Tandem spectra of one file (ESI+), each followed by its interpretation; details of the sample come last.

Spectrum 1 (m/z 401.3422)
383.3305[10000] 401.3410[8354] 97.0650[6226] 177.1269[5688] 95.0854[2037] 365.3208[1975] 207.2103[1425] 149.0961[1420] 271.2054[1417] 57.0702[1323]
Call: Level 3: C27H44O2 | [M+H]+ | 7-alpha-hydroxy-4-cholesten-3-one or isomer | CC(C)CCCC(C)C1CCC2C3C(O)CC4=CC(=O)CCC4(C)C3CCC12C Could also be 7alpha-Hydroxy-4-cholesten-3-one (CC(C)CCCC(C)C1CCC2C3C(O)C=C4CC(=O)CCC4(C)C3CCC12C).
Annotated peaks: 95.0854 C7H11+; 97.0650 C6H9O+; 149.0961 C10H13O+; 177.1269 C12H17O+; 207.2103 C15H27+; 271.2054 C19H27O+; 365.3208 C27H41+ (loss of 2 H2O); 383.3305 C27H43O+ (loss of H2O); 401.3410 C27H45O2+ (precursor)

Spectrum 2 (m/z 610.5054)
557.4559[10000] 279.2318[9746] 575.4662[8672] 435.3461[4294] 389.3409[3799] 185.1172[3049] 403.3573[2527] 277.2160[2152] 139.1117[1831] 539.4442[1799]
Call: C36H68NO6+; most likely C36H64O6 as [M+NH4]+. No structure assigned.
Annotated peaks: 139.1117 C9H15O+; 185.1172 C10H17O3+; 277.2160 C18H29O2+; 279.2318 C18H31O2+; 389.3409 C26H45O2+; 403.3573 C27H47O2+; 435.3461 C27H47O4+; 539.4442 C36H59O3+ (loss of H9NO3); 557.4559 C36H61O4+ (loss of 2 H2O + NH3); 575.4662 C36H63O5+ (loss of H2O + NH3)

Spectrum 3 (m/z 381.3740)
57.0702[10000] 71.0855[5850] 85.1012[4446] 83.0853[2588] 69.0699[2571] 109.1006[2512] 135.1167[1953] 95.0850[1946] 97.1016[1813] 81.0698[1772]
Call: C25H49O2+; most likely C25H48O2 as [M+H]+. No structure assigned.
Annotated peaks: 57.0702 C4H9+; 69.0699 C5H9+; 71.0855 C5H11+; 81.0698 C6H9+; 83.0853 C6H11+; 85.1012 C6H13+; 95.0850 C7H11+; 97.1016 C7H13+; 109.1006 C8H13+; 135.1167 C10H15+

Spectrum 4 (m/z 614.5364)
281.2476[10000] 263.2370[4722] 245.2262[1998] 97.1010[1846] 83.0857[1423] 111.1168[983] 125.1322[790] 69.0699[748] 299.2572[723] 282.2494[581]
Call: Formula C36H68O6 ([M+NH4]+), rings plus double bonds: 3. No structure assigned.
Annotated peaks: 69.0699 C5H9+; 83.0857 C6H11+; 97.1010 C7H13+; 111.1168 C8H15+; 125.1322 C9H17+; 245.2262 C18H29+; 263.2370 C18H31O+; 281.2476 C18H33O2+; 299.2572 C18H35O3+

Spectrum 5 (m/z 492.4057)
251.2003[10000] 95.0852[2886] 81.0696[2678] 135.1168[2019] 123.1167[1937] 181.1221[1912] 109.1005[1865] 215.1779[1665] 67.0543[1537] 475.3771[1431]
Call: Ion formula C30H54NO4+; adduct and structure open.
Annotated peaks: 67.0543 C5H7+; 81.0696 C6H9+; 95.0852 C7H11+; 109.1005 C8H13+; 123.1167 C9H15+; 135.1168 C10H15+; 181.1221 C11H17O2+; 251.2003 C16H27O2+; 475.3771 C30H51O4+ (loss of NH3)

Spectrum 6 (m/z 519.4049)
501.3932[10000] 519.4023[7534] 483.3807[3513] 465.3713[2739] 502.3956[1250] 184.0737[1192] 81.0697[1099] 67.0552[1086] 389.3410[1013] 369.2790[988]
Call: C32H55O5+; most likely C32H54O5 as [M+H]+. No structure assigned.
Annotated peaks: 81.0697 C6H9+; 184.0737 C9H12O4+•; 389.3410 C26H45O2+; 465.3713 C32H49O2+ (loss of 3 H2O); 483.3807 C32H51O3+ (loss of 2 H2O); 501.3932 C32H53O4+ (loss of H2O); 519.4023 C32H55O5+ (precursor)

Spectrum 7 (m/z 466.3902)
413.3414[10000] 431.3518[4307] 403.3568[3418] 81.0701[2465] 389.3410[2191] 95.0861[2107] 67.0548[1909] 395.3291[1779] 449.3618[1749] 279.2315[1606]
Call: Ion formula C28H52NO4+; adduct and structure open.
Annotated peaks: 67.0548 C5H7+; 81.0701 C6H9+; 95.0861 C7H11+; 279.2315 C18H31O2+; 389.3410 C26H45O2+ (loss of C2H7NO2); 395.3291 C28H43O+ (loss of H9NO3); 403.3568 C27H47O2+ (loss of CH5NO2); 413.3414 C28H45O2+ (loss of 2 H2O + NH3); 431.3518 C28H47O3+ (loss of H2O + NH3); 449.3618 C28H49O4+ (loss of NH3)

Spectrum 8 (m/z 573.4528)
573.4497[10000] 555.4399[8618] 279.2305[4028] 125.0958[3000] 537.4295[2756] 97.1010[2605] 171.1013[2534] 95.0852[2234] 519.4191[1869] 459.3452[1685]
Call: Ion formula C36H61O5+; adduct and structure open.
Annotated peaks: 95.0852 C7H11+; 97.1010 C7H13+; 125.0958 C8H13O+; 171.1013 C9H15O3+; 279.2305 C18H31O2+; 459.3452 C29H47O4+; 519.4191 C36H55O2+ (loss of 3 H2O); 537.4295 C36H57O3+ (loss of 2 H2O); 555.4399 C36H59O4+ (loss of H2O); 573.4497 C36H61O5+ (precursor)

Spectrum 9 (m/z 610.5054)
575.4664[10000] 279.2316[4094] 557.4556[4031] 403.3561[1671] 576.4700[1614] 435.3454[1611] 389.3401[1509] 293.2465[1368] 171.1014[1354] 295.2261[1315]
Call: C36H68NO6+; most likely C36H64O6 as [M+NH4]+. No structure assigned.
Annotated peaks: 171.1014 C9H15O3+; 279.2316 C18H31O2+; 293.2465 C19H33O2+; 295.2261 C18H31O3+; 389.3401 C26H45O2+; 403.3561 C27H47O2+; 435.3454 C27H47O4+; 557.4556 C36H61O4+ (loss of 2 H2O + NH3); 575.4664 C36H63O5+ (loss of H2O + NH3)

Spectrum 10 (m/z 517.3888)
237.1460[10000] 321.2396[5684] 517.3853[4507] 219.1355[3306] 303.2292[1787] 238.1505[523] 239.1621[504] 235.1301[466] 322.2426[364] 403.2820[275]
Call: No confident match or formula.

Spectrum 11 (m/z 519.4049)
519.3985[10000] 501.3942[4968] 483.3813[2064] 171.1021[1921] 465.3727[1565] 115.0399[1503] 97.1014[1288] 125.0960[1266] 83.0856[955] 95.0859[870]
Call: No confident match or formula.

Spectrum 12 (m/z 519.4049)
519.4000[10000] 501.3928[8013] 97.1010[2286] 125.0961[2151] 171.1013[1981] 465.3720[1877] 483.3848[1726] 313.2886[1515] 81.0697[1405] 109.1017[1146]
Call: No annotation.

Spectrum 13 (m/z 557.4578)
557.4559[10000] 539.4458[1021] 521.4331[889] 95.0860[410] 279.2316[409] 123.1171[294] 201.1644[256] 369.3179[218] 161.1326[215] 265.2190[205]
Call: Ion formula C36H61O4+; adduct and structure open.
Annotated peaks: 95.0860 C7H11+; 123.1171 C9H15+; 161.1326 C12H17+; 201.1644 C15H21+; 279.2316 C18H31O2+; 521.4331 C36H57O2+ (loss of 2 H2O); 539.4458 C36H59O3+ (loss of H2O); 557.4559 C36H61O4+ (precursor)

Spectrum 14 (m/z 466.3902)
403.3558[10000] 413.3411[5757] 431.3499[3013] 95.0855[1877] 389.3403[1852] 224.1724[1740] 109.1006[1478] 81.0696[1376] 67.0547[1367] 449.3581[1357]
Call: C28H52NO4+; most likely C28H48O4 as [M+NH4]+. No structure assigned.
Annotated peaks: 67.0547 C5H7+; 81.0696 C6H9+; 95.0855 C7H11+; 109.1006 C8H13+; 389.3403 C26H45O2+ (loss of C2H7NO2); 403.3558 C27H47O2+ (loss of CH5NO2); 413.3411 C28H45O2+ (loss of 2 H2O + NH3); 431.3499 C28H47O3+ (loss of H2O + NH3)

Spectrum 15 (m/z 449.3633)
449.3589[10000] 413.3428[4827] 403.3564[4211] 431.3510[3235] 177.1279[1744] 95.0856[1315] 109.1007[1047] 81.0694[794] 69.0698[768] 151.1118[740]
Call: Unknown.

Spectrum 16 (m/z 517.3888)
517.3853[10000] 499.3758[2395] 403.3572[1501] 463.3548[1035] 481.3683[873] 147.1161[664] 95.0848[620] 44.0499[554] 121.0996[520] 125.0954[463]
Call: Precursor ion composition C32H53O5+; no structure assigned.
Annotated peaks: 95.0848 C7H11+; 125.0954 C8H13O+; 147.1161 C11H15+; 403.3572 C27H47O2+; 463.3548 C32H47O2+ (loss of 3 H2O); 481.3683 C32H49O3+ (loss of 2 H2O); 499.3758 C32H51O4+ (loss of H2O); 517.3853 C32H53O5+ (precursor)

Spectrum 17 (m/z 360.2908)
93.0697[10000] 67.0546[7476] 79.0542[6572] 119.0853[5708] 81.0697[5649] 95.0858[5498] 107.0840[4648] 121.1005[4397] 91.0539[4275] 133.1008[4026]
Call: Tentative composition C23H38NO2+.
Annotated peaks: 67.0546 C5H7+; 79.0542 C6H7+; 81.0697 C6H9+; 91.0539 C7H7+; 93.0697 C7H9+; 95.0858 C7H11+; 119.0853 C9H11+; 121.1005 C9H13+; 133.1008 C10H13+

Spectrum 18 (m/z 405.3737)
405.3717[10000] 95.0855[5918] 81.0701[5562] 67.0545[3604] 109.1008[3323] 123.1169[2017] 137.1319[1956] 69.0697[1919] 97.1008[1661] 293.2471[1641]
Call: Ion formula C27H49O2+; adduct and structure open.
Annotated peaks: 67.0545 C5H7+; 69.0697 C5H9+; 81.0701 C6H9+; 95.0855 C7H11+; 97.1008 C7H13+; 109.1008 C8H13+; 123.1169 C9H15+; 137.1319 C10H17+; 293.2471 C19H33O2+; 405.3717 C27H49O2+ (precursor)

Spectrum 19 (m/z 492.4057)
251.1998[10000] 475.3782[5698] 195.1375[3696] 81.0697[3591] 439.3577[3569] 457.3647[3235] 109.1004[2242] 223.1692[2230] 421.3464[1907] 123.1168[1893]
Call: Ion formula C30H54NO4+; adduct and structure open.
Annotated peaks: 81.0697 C6H9+; 109.1004 C8H13+; 123.1168 C9H15+; 195.1375 C12H19O2+; 223.1692 C14H23O2+; 251.1998 C16H27O2+; 421.3464 C30H45O+ (loss of H9NO3); 439.3577 C30H47O2+ (loss of 2 H2O + NH3); 475.3782 C30H51O4+ (loss of NH3)

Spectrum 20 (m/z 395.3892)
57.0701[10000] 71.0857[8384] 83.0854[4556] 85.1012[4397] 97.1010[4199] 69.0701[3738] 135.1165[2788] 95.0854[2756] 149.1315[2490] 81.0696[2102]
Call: Ion formula C26H51O2+; adduct and structure open.
Annotated peaks: 57.0701 C4H9+; 69.0701 C5H9+; 71.0857 C5H11+; 81.0696 C6H9+; 83.0854 C6H11+; 85.1012 C6H13+; 95.0854 C7H11+; 97.1010 C7H13+; 135.1165 C10H15+; 149.1315 C11H17+

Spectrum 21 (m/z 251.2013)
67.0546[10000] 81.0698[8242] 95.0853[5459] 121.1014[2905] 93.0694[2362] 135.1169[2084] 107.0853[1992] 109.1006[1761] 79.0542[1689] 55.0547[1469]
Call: Ion formula C16H27O2+; adduct and structure open. Class: Fatty Acyls.
Annotated peaks: 55.0547 C4H7+; 67.0546 C5H7+; 79.0542 C6H7+; 81.0698 C6H9+; 93.0694 C7H9+; 95.0853 C7H11+; 107.0853 C8H11+; 109.1006 C8H13+; 121.1014 C9H13+; 135.1169 C10H15+

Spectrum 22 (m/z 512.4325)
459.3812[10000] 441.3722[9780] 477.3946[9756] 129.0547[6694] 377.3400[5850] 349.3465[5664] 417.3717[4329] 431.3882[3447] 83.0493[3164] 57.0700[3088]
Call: Ion formula C30H58NO5+; adduct and structure open.
Annotated peaks: 57.0700 C4H9+; 83.0493 C5H7O+; 129.0547 C6H9O3+; 349.3465 C24H45O+; 377.3400 C25H45O2+; 417.3717 C28H49O2+ (loss of C2H9NO3); 431.3882 C29H51O2+ (loss of CH7NO3); 441.3722 C30H49O2+ (loss of H9NO3); 459.3812 C30H51O3+ (loss of 2 H2O + NH3); 477.3946 C30H53O4+ (loss of H2O + NH3)

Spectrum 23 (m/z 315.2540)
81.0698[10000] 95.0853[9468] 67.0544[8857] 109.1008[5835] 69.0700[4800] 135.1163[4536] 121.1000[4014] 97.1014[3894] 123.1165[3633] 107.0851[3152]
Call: C18H35O4+; most likely C18H34O4 as [M+H]+. No structure assigned. Class: Fatty Acyls.
Annotated peaks: 67.0544 C5H7+; 69.0700 C5H9+; 81.0698 C6H9+; 95.0853 C7H11+; 97.1014 C7H13+; 107.0851 C8H11+; 109.1008 C8H13+; 123.1165 C9H15+; 135.1163 C10H15+

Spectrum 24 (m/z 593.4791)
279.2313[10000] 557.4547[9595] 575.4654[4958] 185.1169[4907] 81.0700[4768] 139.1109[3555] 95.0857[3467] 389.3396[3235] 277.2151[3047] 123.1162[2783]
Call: Tentative composition C36H65O6+.
Annotated peaks: 81.0700 C6H9+; 95.0857 C7H11+; 123.1162 C9H15+; 139.1109 C9H15O+; 185.1169 C10H17O3+; 277.2151 C18H29O2+; 279.2313 C18H31O2+; 389.3396 C26H45O2+; 557.4547 C36H61O4+ (loss of 2 H2O); 575.4654 C36H63O5+ (loss of H2O)

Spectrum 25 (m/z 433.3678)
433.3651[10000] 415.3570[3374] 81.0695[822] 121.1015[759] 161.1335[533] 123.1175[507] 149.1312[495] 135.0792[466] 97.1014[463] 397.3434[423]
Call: Ion formula C28H49O3+; adduct and structure open.
Chance of each structure for C28H48O3 [M+H]+: C=C(C)C(C)CCC(C)C1CCC2C3CC(O)C4(O)CC(O)CCC4(C)C3CCC12C (0.23); CC(CCC1(O)CCOC1)C1CCC2C3CCC4CC(C)(O)CCC4(C)C3CCC12C (0.10); C=C(CCC(C)C1CCC2C3CC(O)C4(O)CC(O)CCC4(C)C3CCC12C)C(C)C (0.05); CCC1(O)CCC2(C)C(CCC3C2CCC2(C)C(C(C)CCCC(=O)OC)CCC32)C1 (0.03); something else (0.59)
Annotated peaks: 81.0695 C6H9+; 97.1014 C7H13+; 121.1015 C9H13+; 123.1175 C9H15+; 415.3570 C28H47O2+ (loss of H2O); 433.3651 C28H49O3+ (precursor)

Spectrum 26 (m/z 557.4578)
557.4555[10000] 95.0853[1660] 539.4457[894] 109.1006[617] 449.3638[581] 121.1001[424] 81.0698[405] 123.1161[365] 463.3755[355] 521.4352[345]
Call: Tentative composition C36H61O4+.
Annotated peaks: 81.0698 C6H9+; 95.0853 C7H11+; 109.1006 C8H13+; 121.1001 C9H13+; 123.1161 C9H15+; 449.3638 C28H49O4+; 521.4352 C36H57O2+ (loss of 2 H2O); 539.4457 C36H59O3+ (loss of H2O); 557.4555 C36H61O4+ (precursor)

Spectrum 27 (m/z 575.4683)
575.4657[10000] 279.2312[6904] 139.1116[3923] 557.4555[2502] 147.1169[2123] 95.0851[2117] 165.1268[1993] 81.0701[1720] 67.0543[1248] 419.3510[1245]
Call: Tentative composition C36H63O5+.
Annotated peaks: 67.0543 C5H7+; 81.0701 C6H9+; 95.0851 C7H11+; 139.1116 C9H15O+; 147.1169 C11H15+; 165.1268 C11H17O+; 279.2312 C18H31O2+; 419.3510 C27H47O3+; 557.4555 C36H61O4+ (loss of H2O); 575.4657 C36H63O5+ (precursor)

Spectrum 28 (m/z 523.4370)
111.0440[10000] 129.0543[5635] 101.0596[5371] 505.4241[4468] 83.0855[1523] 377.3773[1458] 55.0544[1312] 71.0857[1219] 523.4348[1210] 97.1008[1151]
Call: Tentative composition C32H59O5+.
Annotated peaks: 55.0544 C4H7+; 71.0857 C5H11+; 83.0855 C6H11+; 97.1008 C7H13+; 101.0596 C5H9O2+; 111.0440 C6H7O2+; 129.0543 C6H9O3+; 377.3773 C26H49O+; 505.4241 C32H57O4+ (loss of H2O); 523.4348 C32H59O5+ (precursor)

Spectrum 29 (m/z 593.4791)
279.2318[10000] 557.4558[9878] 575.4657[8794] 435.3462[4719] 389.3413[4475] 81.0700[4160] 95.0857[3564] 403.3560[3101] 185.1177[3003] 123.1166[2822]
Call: Tentative composition C36H65O6+.
Annotated peaks: 81.0700 C6H9+; 95.0857 C7H11+; 123.1166 C9H15+; 185.1177 C10H17O3+; 279.2318 C18H31O2+; 389.3413 C26H45O2+; 403.3560 C27H47O2+; 435.3462 C27H47O4+; 557.4558 C36H61O4+ (loss of 2 H2O); 575.4657 C36H63O5+ (loss of H2O)

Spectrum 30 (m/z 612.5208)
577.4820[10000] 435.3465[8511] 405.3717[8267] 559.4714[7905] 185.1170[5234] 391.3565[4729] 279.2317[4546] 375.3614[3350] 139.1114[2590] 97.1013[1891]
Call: C36H70NO6+; most likely C36H66O6 as [M+NH4]+. No structure assigned.
Annotated peaks: 97.1013 C7H13+; 139.1114 C9H15O+; 185.1170 C10H17O3+; 279.2317 C18H31O2+; 375.3614 C26H47O+; 391.3565 C26H47O2+; 405.3717 C27H49O2+; 559.4714 C36H63O4+ (loss of 2 H2O + NH3); 577.4820 C36H65O5+ (loss of H2O + NH3)

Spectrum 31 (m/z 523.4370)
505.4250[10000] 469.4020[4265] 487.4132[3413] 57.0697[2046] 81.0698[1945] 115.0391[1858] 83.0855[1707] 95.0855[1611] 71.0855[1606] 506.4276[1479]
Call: Precursor ion composition C32H59O5+; no structure assigned.
Annotated peaks: 57.0697 C4H9+; 71.0855 C5H11+; 81.0698 C6H9+; 83.0855 C6H11+; 95.0855 C7H11+; 115.0391 C5H7O3+; 469.4020 C32H53O2+ (loss of 3 H2O); 487.4132 C32H55O3+ (loss of 2 H2O); 505.4250 C32H57O4+ (loss of H2O)

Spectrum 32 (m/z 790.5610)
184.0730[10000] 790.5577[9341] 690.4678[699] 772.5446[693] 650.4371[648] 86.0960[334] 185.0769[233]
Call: C42H81NO10P+; most likely C42H80NO10P as [M+H]+. No structure assigned.
Annotated peaks: 184.0730 C5H15NO4P+; 650.4371 C33H65NO9P+; 690.4678 C36H69NO9P+; 772.5446 C42H79NO9P+ (loss of H2O); 790.5577 C42H81NO10P+ (precursor)

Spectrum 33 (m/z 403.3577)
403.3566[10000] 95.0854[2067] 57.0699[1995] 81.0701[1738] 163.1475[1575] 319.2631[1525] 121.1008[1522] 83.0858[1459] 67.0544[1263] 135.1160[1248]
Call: Ion formula C27H47O2+; adduct and structure open.
Annotated peaks: 57.0699 C4H9+; 67.0544 C5H7+; 81.0701 C6H9+; 83.0858 C6H11+; 95.0854 C7H11+; 121.1008 C9H13+; 135.1160 C10H15+; 163.1475 C12H19+; 319.2631 C21H35O2+ (loss of C6H12); 403.3566 C27H47O2+ (precursor)

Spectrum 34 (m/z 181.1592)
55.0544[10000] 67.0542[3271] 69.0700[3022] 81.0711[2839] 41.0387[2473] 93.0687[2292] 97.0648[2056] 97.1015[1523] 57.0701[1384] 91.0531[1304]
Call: Ion formula C12H21O+; adduct and structure open.
Annotated peaks: 41.0387 C3H5+; 55.0544 C4H7+; 57.0701 C4H9+; 67.0542 C5H7+; 69.0700 C5H9+; 91.0531 C7H7+ (loss of C5H14O); 97.0648 C6H9O+ (loss of C6H12); 97.1015 C7H13+ (loss of C5H8O)

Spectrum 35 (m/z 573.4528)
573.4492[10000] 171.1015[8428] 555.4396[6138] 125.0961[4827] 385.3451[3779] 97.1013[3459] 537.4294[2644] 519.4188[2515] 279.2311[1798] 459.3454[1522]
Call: Tentative composition C36H61O5+.
Annotated peaks: 97.1013 C7H13+; 125.0961 C8H13O+; 171.1015 C9H15O3+; 279.2311 C18H31O2+; 385.3451 C27H45O+; 459.3454 C29H47O4+; 519.4188 C36H55O2+ (loss of 3 H2O); 537.4294 C36H57O3+ (loss of 2 H2O); 555.4396 C36H59O4+ (loss of H2O); 573.4492 C36H61O5+ (precursor)

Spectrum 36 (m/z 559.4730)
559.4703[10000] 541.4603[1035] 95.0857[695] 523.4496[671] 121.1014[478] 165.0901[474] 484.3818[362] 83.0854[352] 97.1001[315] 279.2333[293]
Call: Ion formula C36H63O4+; adduct and structure open.
Annotated peaks: 83.0854 C6H11+; 95.0857 C7H11+; 121.1014 C9H13+; 165.0901 C10H13O2+; 523.4496 C36H59O2+ (loss of 2 H2O); 541.4603 C36H61O3+ (loss of H2O); 559.4703 C36H63O4+ (precursor)

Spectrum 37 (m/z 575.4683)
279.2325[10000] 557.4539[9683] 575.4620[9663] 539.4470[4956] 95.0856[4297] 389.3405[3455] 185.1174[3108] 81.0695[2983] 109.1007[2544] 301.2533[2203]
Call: Not annotated.

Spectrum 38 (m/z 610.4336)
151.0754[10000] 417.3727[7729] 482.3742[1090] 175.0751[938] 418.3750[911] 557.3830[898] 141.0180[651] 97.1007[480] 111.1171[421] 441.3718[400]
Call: C34H60NO8+; most likely C34H56O8 as [M+NH4]+. No structure assigned.
Chance of each structure for C34H56O8 [M+NH4]+: Cc1c(OC2OC(C(=O)O)C(O)C(O)C2O)cc2c(c1C)OC(C)(CCCC(C)CCCC(C)CCCC(C)C)CC2 (in silico) (0.18); Cc1cc(OC2OC(C(=O)O)C(O)C(O)C2O)c(C)c2c1OC(C)(CCCC(C)CCCC(C)CCCC(C)C)CC2 (in silico) (0.03); something else (0.79)
Annotated peaks: 97.1007 C7H13+; 111.1171 C8H15+; 141.0180 C6H5O4+; 151.0754 C9H11O2+; 175.0751 C11H11O2+; 417.3727 C28H49O2+; 482.3742 C32H50O3+•; 557.3830 C34H53O6+ (loss of 2 H2O + NH3)

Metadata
Sample origin: Homo sapiens
Mass spectrometer: 6545 Q-TOF LC/MS
Study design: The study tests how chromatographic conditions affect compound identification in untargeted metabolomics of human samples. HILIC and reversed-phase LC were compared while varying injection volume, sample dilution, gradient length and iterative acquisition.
Dose: 40 uL injection
Study: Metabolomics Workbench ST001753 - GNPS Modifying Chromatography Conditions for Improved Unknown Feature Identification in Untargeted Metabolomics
Keywords: GNPS
